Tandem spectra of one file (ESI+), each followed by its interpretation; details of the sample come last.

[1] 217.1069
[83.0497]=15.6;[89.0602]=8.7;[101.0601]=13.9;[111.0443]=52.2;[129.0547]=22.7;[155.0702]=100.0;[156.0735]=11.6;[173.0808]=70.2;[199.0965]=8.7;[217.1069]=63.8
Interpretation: The ion is C10H17O5+. May be an in-source fragment. Confidence 0.99. It comes off at 3 s.
Assigned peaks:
217.1069 = C10H17O5+ (precursor)
199.0965 = C10H15O4+ (H2O lost)
173.0808 = C8H13O4+ (C2H4O lost)
155.0702 = C8H11O3+ (C2H6O2 lost)
129.0547 = C6H9O3+ (C4H8O2 lost)
111.0443 = C6H7O2+ (C4H10O3 lost)
101.0601 = C5H9O2+ (C5H8O3 lost)
89.0602 = C4H9O2+ (C6H8O3 lost)
83.0497 = C5H7O+ (C5H10O4 lost)

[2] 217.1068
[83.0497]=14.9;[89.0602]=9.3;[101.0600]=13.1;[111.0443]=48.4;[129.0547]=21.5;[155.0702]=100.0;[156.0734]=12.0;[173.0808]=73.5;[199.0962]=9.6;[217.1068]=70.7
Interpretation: The ion is C10H17O5+. May be an in-source fragment. Confidence 0.99. It comes off at 8 s.
Assigned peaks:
217.1068 = C10H17O5+ (precursor)
199.0962 = C10H15O4+ (H2O lost)
173.0808 = C8H13O4+ (C2H4O lost)
155.0702 = C8H11O3+ (C2H6O2 lost)
129.0547 = C6H9O3+ (C4H8O2 lost)
111.0443 = C6H7O2+ (C4H10O3 lost)
101.0600 = C5H9O2+ (C5H8O3 lost)
89.0602 = C4H9O2+ (C6H8O3 lost)
83.0497 = C5H7O+ (C5H10O4 lost)

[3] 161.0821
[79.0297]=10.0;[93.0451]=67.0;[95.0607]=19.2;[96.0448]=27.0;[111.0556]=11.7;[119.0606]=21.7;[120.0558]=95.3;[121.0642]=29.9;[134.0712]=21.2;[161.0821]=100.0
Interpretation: The ion is C8H9N4+. Confidence 1.00. It comes off at 8 s.
Assigned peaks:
161.0821 = C8H9N4+ (precursor)
134.0712 = C7H8N3+ (HCN lost)
120.0558 = C6H6N3+ (C2H3N lost)
119.0606 = C7H7N2+ (CH2N2 lost)
95.0607 = C5H7N2+ (C3H2N2 lost)
93.0451 = C5H5N2+ (C3H4N2 lost)
79.0297 = C4H3N2+ (C4H6N2 lost)

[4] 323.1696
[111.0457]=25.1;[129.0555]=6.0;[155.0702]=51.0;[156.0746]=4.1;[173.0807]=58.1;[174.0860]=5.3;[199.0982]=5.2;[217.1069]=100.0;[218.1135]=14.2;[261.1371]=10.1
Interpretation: The ion is C14H27O8+. Class: Fatty Acyls. Confidence 0.98. It comes off at 9 s.
Assigned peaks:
217.1069 = C10H17O5+ (C4H10O3 lost)
173.0807 = C8H13O4+ (C6H14O4 lost)
155.0702 = C8H11O3+ (C6H16O5 lost)
129.0555 = C6H9O3+ (C8H18O5 lost)
111.0457 = C6H7O2+

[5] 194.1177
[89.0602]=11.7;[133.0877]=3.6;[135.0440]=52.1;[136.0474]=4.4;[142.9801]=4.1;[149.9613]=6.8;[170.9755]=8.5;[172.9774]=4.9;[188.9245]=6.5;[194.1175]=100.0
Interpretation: The ion is C11H16NO2+. Confidence 0.99. It comes off at 11 s.
Assigned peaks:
194.1175 = C11H16NO2+ (precursor)
135.0440 = C8H7O2+ (C3H9N lost)

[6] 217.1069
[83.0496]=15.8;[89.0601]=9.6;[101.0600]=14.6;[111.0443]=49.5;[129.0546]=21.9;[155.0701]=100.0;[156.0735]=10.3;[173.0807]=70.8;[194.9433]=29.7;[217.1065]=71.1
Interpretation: The ion is C10H17O5+. Confidence 0.99. It comes off at 14 s.
Assigned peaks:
217.1065 = C10H17O5+ (precursor)
173.0807 = C8H13O4+ (C2H4O lost)
155.0701 = C8H11O3+ (C2H6O2 lost)
129.0546 = C6H9O3+ (C4H8O2 lost)
111.0443 = C6H7O2+ (C4H10O3 lost)
101.0600 = C5H9O2+ (C5H8O3 lost)
89.0601 = C4H9O2+ (C6H8O3 lost)
83.0496 = C5H7O+ (C5H10O4 lost)

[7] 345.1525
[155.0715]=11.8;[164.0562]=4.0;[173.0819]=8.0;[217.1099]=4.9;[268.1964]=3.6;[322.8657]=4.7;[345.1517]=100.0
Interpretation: The ion is C14H26NaO8+. Class: Fatty Acyls. Another ion of the same compound would help confirm this. Confidence 0.96. It comes off at 16 s.
Assigned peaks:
345.1517 = C14H26NaO8+ (precursor)
217.1099 = C10H17O5+ (C4H9NaO3 lost)
173.0819 = C8H13O4+ (C6H13NaO4 lost)
155.0715 = C8H11O3+ (C6H15NaO5 lost)

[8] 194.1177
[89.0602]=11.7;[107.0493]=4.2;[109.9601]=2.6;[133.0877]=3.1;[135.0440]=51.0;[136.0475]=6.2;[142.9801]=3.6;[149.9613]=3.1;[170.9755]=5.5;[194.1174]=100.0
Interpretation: The ion is C11H16NO2+. Confidence 0.99. It comes off at 16 s.
Assigned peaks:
194.1174 = C11H16NO2+ (precursor)
135.0440 = C8H7O2+ (C3H9N lost)
107.0493 = C7H7O+ (C4H9NO lost)

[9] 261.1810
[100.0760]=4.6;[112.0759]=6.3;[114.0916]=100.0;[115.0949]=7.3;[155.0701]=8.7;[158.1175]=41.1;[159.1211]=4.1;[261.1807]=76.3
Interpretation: Ion C12H25N2O4+, likely [M+H]+ of C12H24N2O4; structure open. Confidence 0.97. It comes off at 18 s.
Structure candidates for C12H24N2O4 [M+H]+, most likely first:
0.12 [O-][N+]1(CCOCCN2CCOCC2)CCOCC1 (in silico)
0.88 other
Assigned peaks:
261.1807 = C12H25N2O4+ (precursor)
158.1175 = C8H16NO2+ (C4H9NO2 lost)
114.0916 = C6H12NO+ (C6H13NO3 lost)
112.0759 = C6H10NO+ (C6H15NO3 lost)
100.0760 = C5H10NO+ (C7H15NO3 lost)

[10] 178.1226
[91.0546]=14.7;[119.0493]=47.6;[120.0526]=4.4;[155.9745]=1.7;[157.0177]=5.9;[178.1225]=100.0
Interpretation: The ion is C11H16NO+. Confidence 1.00. It comes off at 19 s.
Assigned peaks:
178.1225 = C11H16NO+ (precursor)
119.0493 = C8H7O+ (C3H9N lost)
91.0546 = C7H7+ (C4H9NO lost)

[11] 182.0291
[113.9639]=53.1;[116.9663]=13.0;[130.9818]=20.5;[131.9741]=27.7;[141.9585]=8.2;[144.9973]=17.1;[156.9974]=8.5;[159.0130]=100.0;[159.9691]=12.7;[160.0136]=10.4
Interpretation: Unassigned. It comes off at 21 s.

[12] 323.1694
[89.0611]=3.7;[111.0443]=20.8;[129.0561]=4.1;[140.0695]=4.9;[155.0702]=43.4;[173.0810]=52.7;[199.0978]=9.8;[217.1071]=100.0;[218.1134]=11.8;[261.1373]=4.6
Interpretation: The ion is C14H27O8+. Class: Fatty Acyls. Confidence 0.98. It comes off at 23 s.
Assigned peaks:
217.1071 = C10H17O5+ (C4H10O3 lost)
173.0810 = C8H13O4+ (C6H14O4 lost)
155.0702 = C8H11O3+ (C6H16O5 lost)
129.0561 = C6H9O3+ (C8H18O5 lost)
111.0443 = C6H7O2+

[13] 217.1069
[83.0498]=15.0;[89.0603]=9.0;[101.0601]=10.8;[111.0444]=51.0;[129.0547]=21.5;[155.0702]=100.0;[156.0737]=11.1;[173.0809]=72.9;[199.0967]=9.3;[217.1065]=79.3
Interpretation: The ion is C10H17O5+. Confidence 0.99. It comes off at 26 s.
Assigned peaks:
217.1065 = C10H17O5+ (precursor)
199.0967 = C10H15O4+ (H2O lost)
173.0809 = C8H13O4+ (C2H4O lost)
155.0702 = C8H11O3+ (C2H6O2 lost)
129.0547 = C6H9O3+ (C4H8O2 lost)
111.0444 = C6H7O2+ (C4H10O3 lost)
101.0601 = C5H9O2+ (C5H8O3 lost)
89.0603 = C4H9O2+ (C6H8O3 lost)
83.0498 = C5H7O+ (C5H10O4 lost)

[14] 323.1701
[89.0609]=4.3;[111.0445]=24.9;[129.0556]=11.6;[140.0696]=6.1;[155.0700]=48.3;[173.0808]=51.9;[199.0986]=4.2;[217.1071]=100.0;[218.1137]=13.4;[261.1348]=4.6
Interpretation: The ion is C14H27O8+. Class: Fatty Acyls. Confidence 0.98. It comes off at 29 s.
Assigned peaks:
261.1348 = C12H21O6+ (C2H6O2 lost)
217.1071 = C10H17O5+ (C4H10O3 lost)
173.0808 = C8H13O4+ (C6H14O4 lost)
155.0700 = C8H11O3+ (C6H16O5 lost)
129.0556 = C6H9O3+ (C8H18O5 lost)
111.0445 = C6H7O2+
89.0609 = C4H9O2+

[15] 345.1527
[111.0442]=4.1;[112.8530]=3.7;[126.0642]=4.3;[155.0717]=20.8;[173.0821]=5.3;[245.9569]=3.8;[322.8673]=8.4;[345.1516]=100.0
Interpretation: Ion C14H26NaO8+, likely [M+Na]+ of C14H26O8; structure open. Class: Fatty Acyls. Another ion of the same compound would help confirm this. Confidence 0.91. It comes off at 30 s.
Assigned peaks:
345.1516 = C14H26NaO8+ (precursor)
173.0821 = C8H13O4+ (C6H13NaO4 lost)
155.0717 = C8H11O3+ (C6H15NaO5 lost)
111.0442 = C6H7O2+

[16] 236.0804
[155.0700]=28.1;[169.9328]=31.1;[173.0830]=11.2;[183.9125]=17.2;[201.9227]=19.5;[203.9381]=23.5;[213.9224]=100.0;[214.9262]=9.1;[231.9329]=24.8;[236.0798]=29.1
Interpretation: No annotation. It comes off at 30 s.

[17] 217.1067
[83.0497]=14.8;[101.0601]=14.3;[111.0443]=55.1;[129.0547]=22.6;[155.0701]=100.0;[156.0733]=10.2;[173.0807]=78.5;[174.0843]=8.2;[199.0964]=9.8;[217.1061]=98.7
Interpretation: The ion is C10H17O5+. Confidence 0.99. It comes off at 31 s.
Assigned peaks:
217.1061 = C10H17O5+ (precursor)
199.0964 = C10H15O4+ (H2O lost)
173.0807 = C8H13O4+ (C2H4O lost)
155.0701 = C8H11O3+ (C2H6O2 lost)
129.0547 = C6H9O3+ (C4H8O2 lost)
111.0443 = C6H7O2+ (C4H10O3 lost)
101.0601 = C5H9O2+ (C5H8O3 lost)
83.0497 = C5H7O+ (C5H10O4 lost)

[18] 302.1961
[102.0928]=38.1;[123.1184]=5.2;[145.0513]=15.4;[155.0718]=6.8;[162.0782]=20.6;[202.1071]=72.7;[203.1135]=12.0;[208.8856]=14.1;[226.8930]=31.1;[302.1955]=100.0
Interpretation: Unknown. It comes off at 34 s.

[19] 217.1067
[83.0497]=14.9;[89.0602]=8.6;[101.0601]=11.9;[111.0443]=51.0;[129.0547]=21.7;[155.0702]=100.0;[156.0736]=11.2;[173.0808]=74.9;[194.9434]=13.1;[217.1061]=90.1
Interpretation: The ion is C10H17O5+. Confidence 0.99. It comes off at 37 s.
Assigned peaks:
217.1061 = C10H17O5+ (precursor)
173.0808 = C8H13O4+ (C2H4O lost)
155.0702 = C8H11O3+ (C2H6O2 lost)
129.0547 = C6H9O3+ (C4H8O2 lost)
111.0443 = C6H7O2+ (C4H10O3 lost)
101.0601 = C5H9O2+ (C5H8O3 lost)
89.0602 = C4H9O2+ (C6H8O3 lost)
83.0497 = C5H7O+ (C5H10O4 lost)

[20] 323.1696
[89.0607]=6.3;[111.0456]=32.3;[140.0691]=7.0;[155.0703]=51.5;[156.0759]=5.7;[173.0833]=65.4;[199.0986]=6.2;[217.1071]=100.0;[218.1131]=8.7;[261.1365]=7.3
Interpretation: The ion is C14H27O8+. Class: Fatty Acyls. Confidence 0.98. It comes off at 40 s.
Assigned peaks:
261.1365 = C12H21O6+ (C2H6O2 lost)
217.1071 = C10H17O5+ (C4H10O3 lost)
173.0833 = C8H13O4+ (C6H14O4 lost)
155.0703 = C8H11O3+ (C6H16O5 lost)
111.0456 = C6H7O2+
89.0607 = C4H9O2+

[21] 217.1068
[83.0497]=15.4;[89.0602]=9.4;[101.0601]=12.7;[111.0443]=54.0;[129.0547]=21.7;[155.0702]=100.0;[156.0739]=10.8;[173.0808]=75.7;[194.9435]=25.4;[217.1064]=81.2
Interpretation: The ion is C10H17O5+. Confidence 0.99. It comes off at 42 s.
Assigned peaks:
217.1064 = C10H17O5+ (precursor)
173.0808 = C8H13O4+ (C2H4O lost)
155.0702 = C8H11O3+ (C2H6O2 lost)
129.0547 = C6H9O3+ (C4H8O2 lost)
111.0443 = C6H7O2+ (C4H10O3 lost)
101.0601 = C5H9O2+ (C5H8O3 lost)
89.0602 = C4H9O2+ (C6H8O3 lost)
83.0497 = C5H7O+ (C5H10O4 lost)

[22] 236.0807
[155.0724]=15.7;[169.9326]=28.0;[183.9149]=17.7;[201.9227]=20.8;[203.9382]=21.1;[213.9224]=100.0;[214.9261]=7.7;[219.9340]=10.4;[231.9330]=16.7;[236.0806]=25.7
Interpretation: Unassigned. It comes off at 43 s.

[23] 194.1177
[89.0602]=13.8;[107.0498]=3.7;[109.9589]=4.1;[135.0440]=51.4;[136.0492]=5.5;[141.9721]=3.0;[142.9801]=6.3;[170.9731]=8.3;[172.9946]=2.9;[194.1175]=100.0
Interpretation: The ion is C11H16NO2+. Confidence 0.99. It comes off at 45 s.
Assigned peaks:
194.1175 = C11H16NO2+ (precursor)
135.0440 = C8H7O2+ (C3H9N lost)
107.0498 = C7H7O+ (C4H9NO lost)

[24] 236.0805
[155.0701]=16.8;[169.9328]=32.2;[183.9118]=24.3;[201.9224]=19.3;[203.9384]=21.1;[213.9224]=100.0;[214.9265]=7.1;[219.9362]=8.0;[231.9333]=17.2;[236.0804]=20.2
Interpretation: No annotation. It comes off at 49 s.

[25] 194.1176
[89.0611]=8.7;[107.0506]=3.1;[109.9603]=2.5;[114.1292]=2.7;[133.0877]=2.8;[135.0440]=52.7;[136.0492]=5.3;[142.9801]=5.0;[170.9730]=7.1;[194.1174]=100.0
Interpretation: The ion is C11H16NO2+. Confidence 0.99. It comes off at 50 s.
Assigned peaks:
194.1174 = C11H16NO2+ (precursor)
135.0440 = C8H7O2+ (C3H9N lost)
107.0506 = C7H7O+ (C4H9NO lost)

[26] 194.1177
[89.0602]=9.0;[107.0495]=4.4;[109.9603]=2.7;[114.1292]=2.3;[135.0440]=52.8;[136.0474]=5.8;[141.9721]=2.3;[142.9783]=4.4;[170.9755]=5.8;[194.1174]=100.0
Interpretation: The ion is C11H16NO2+. Confidence 0.99. It comes off at 56 s.
Assigned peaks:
194.1174 = C11H16NO2+ (precursor)
135.0440 = C8H7O2+ (C3H9N lost)
107.0495 = C7H7O+ (C4H9NO lost)

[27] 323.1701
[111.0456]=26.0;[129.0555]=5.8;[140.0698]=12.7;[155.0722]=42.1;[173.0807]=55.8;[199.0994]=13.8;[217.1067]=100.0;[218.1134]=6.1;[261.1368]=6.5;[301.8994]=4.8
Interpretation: The ion is C14H27O8+. Class: Fatty Acyls. Confidence 0.98. It comes off at 56 s.
Assigned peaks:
261.1368 = C12H21O6+ (C2H6O2 lost)
217.1067 = C10H17O5+ (C4H10O3 lost)
173.0807 = C8H13O4+ (C6H14O4 lost)
155.0722 = C8H11O3+ (C6H16O5 lost)
129.0555 = C6H9O3+ (C8H18O5 lost)
111.0456 = C6H7O2+

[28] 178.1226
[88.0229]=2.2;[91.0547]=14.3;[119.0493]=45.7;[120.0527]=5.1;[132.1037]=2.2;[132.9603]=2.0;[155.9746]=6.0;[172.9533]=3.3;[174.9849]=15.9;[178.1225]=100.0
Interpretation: The ion is C11H16NO+. Confidence 1.00. It comes off at 56 s.
Assigned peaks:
178.1225 = C11H16NO+ (precursor)
119.0493 = C8H7O+ (C3H9N lost)
91.0547 = C7H7+ (C4H9NO lost)

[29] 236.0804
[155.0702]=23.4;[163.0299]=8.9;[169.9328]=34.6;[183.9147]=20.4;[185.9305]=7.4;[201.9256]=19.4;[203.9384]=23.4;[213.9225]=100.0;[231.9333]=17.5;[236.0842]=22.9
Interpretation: Not annotated. It comes off at 61 s.

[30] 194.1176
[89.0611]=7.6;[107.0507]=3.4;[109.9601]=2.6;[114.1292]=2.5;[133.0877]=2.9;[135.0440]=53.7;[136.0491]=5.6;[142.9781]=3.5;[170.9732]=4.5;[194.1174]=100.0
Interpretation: The ion is C11H16NO2+. Confidence 0.99. It comes off at 61 s.
Assigned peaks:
194.1174 = C11H16NO2+ (precursor)
135.0440 = C8H7O2+ (C3H9N lost)
107.0507 = C7H7O+ (C4H9NO lost)

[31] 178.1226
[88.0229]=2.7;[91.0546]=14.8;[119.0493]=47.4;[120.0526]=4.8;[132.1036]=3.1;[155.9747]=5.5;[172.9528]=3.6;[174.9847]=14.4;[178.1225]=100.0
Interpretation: The ion is C11H16NO+. Confidence 1.00. It comes off at 62 s.
Assigned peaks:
178.1225 = C11H16NO+ (precursor)
119.0493 = C8H7O+ (C3H9N lost)
91.0546 = C7H7+ (C4H9NO lost)

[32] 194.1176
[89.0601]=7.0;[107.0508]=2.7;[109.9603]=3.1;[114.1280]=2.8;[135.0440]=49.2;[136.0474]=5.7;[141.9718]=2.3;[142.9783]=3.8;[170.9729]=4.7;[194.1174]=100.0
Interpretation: The ion is C11H16NO2+. Confidence 0.99. It comes off at 67 s.
Assigned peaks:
194.1174 = C11H16NO2+ (precursor)
135.0440 = C8H7O2+ (C3H9N lost)
107.0508 = C7H7O+ (C4H9NO lost)

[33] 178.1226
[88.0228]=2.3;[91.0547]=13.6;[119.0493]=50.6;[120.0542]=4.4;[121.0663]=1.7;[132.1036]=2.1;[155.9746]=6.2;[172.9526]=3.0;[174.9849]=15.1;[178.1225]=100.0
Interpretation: The ion is C11H16NO+. Confidence 1.00. It comes off at 67 s.
Assigned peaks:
178.1225 = C11H16NO+ (precursor)
119.0493 = C8H7O+ (C3H9N lost)
91.0547 = C7H7+ (C4H9NO lost)

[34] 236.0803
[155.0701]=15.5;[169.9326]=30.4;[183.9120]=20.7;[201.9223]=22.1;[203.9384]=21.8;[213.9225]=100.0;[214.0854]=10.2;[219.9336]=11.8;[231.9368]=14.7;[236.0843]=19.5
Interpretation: Not annotated. It comes off at 67 s.

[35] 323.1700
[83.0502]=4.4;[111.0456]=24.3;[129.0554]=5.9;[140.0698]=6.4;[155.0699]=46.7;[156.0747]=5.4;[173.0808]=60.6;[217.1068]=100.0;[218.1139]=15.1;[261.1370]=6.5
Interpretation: The ion is C14H27O8+. Class: Fatty Acyls. Confidence 0.98. It comes off at 68 s.
Assigned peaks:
261.1370 = C12H21O6+ (C2H6O2 lost)
217.1068 = C10H17O5+ (C4H10O3 lost)
173.0808 = C8H13O4+ (C6H14O4 lost)
155.0699 = C8H11O3+ (C6H16O5 lost)
129.0554 = C6H9O3+ (C8H18O5 lost)
111.0456 = C6H7O2+
83.0502 = C5H7O+

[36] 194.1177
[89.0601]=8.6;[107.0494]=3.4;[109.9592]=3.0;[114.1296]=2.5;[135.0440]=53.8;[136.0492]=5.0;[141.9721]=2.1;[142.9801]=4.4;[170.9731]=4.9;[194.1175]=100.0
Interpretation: The ion is C11H16NO2+. Confidence 0.99. It comes off at 72 s.
Assigned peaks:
194.1175 = C11H16NO2+ (precursor)
135.0440 = C8H7O2+ (C3H9N lost)
107.0494 = C7H7O+ (C4H9NO lost)

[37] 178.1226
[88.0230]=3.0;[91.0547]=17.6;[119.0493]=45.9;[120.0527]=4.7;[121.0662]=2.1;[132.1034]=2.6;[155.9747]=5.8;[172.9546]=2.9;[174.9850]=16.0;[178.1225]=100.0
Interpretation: The ion is C11H16NO+. Confidence 1.00. It comes off at 73 s.
Assigned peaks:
178.1225 = C11H16NO+ (precursor)
121.0662 = C8H9O+ (C3H7N lost)
119.0493 = C8H7O+ (C3H9N lost)
91.0547 = C7H7+ (C4H9NO lost)

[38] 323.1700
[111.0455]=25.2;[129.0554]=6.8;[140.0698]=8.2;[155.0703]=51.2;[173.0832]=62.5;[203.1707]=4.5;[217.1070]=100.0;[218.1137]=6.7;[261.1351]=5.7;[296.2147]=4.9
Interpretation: The ion is C14H27O8+. Class: Fatty Acyls. Confidence 0.98. It comes off at 75 s.
Assigned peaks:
261.1351 = C12H21O6+ (C2H6O2 lost)
217.1070 = C10H17O5+ (C4H10O3 lost)
173.0832 = C8H13O4+ (C6H14O4 lost)
155.0703 = C8H11O3+ (C6H16O5 lost)
129.0554 = C6H9O3+ (C8H18O5 lost)
111.0455 = C6H7O2+

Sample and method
Organism or sample type: Homo sapiens
MS platform: Q Exactive
Study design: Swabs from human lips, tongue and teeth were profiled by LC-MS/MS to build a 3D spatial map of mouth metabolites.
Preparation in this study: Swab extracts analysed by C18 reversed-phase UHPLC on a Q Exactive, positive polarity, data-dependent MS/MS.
Method: C18 RP-UHPLC, Q Exactive, positive mode
Material: mouth swab
Project: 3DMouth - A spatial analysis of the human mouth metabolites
Tags: Human, Swab, Mouth, Teeth
